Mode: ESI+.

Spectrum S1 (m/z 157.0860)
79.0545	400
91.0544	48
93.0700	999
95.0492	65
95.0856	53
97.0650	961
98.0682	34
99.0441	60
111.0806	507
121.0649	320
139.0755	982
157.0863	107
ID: Ion formula C8H13O3+; adduct and structure open. Elutes at 2.9 min.

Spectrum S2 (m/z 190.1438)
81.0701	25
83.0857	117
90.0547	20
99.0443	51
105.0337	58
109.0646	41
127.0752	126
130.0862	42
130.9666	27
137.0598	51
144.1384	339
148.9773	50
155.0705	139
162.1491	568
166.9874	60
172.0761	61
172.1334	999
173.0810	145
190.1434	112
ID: Ion C9H20NO3+, likely [M+H]+ of C9H19NO3; structure open. Elutes at 2.9 min.

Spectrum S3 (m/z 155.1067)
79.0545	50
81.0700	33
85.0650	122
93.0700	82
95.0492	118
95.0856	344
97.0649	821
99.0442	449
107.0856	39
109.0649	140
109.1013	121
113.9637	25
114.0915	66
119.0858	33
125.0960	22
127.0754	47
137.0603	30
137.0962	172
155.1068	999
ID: Ion C9H15O2+, likely [M+H]+ of C9H14O2; structure open. Elutes at 2.9 min.
Ranked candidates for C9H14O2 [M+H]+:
9% 4-Oxo-2-nonenal, CCCCCC(=O)C=CC=O
6% 3Z-Nonen-2,5-dione, CCCCC(=O)C=CC(C)=O
5% 5-pentyl-3H-furan-2-one, CCCCCC1=CCC(=O)O1
3% (5-butylfuran-2-yl)methanol, CCCCc1ccc(CO)o1
77% none of these

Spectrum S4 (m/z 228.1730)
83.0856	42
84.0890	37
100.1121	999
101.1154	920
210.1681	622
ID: Unassigned. Elutes at 3.0 min.

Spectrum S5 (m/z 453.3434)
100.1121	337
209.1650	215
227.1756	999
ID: Ion formula C24H45N4O4+; adduct and structure open. Elutes at 3.0 min.

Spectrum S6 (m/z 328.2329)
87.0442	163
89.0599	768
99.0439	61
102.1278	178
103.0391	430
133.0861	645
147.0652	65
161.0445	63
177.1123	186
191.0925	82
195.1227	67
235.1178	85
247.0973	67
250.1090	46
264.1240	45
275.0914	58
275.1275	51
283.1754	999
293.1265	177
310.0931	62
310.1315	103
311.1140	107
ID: Ion C14H34NO7+, likely [M+NH4]+ of C14H30O7; structure open. Class: Organooxygen compounds. Elutes at 3.0 min.

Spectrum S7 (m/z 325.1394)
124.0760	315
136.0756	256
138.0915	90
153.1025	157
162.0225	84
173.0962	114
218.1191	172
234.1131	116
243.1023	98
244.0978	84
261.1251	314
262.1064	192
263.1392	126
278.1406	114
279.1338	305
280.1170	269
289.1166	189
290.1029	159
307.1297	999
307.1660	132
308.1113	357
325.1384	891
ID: Ion formula C15H21N2O6+; adduct and structure open. Elutes at 3.0 min.

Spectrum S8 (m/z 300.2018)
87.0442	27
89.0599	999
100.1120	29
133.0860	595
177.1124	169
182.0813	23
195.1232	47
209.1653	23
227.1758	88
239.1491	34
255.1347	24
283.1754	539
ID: C12H26O7, seen as [M+NH4]+; assigned to Hexaethylene glycol, OCCOCCOCCOCCOCCOCCO. Class: Organooxygen compounds. Elutes at 3.1 min.
Ranked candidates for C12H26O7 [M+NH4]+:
95% Hexaethylene glycol, OCCOCCOCCOCCOCCOCCO
5% none of these

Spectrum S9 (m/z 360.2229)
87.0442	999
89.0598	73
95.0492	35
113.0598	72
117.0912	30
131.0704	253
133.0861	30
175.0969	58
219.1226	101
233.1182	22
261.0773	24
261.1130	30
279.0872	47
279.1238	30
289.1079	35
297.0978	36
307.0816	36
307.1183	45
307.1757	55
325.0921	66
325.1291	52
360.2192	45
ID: Ion formula C14H34NO9+; adduct and structure open. Another ion of the same compound would help confirm this. Elutes at 3.1 min.

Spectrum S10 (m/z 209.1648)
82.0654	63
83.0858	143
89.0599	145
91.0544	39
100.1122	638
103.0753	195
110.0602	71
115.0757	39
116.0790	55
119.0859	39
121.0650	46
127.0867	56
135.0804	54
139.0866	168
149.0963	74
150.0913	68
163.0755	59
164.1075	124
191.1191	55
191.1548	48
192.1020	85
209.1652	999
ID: Ion formula C12H21N2O+; adduct and structure open. May be an in-source fragment. Elutes at 3.1 min.

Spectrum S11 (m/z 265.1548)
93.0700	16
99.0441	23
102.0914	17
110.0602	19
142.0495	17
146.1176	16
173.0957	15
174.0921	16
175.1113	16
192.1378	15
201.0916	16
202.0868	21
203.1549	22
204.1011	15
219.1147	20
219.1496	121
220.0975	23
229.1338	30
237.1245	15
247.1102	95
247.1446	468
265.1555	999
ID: Ion formula C14H21N2O3+; adduct and structure open. Elutes at 3.1 min.

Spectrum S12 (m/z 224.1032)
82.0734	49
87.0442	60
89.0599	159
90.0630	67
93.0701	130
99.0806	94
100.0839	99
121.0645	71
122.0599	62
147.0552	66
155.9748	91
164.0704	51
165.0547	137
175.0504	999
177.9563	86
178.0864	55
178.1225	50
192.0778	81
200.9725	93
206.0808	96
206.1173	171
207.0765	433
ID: Ion formula C10H14N3O3+; adduct and structure open. Elutes at 3.1 min.

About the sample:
Source given for the study: environmental samples
Instrument: Q Exactive
Sample: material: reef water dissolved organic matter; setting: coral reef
Study: Moorea2021 Diel PearlJam Recharge
Accession: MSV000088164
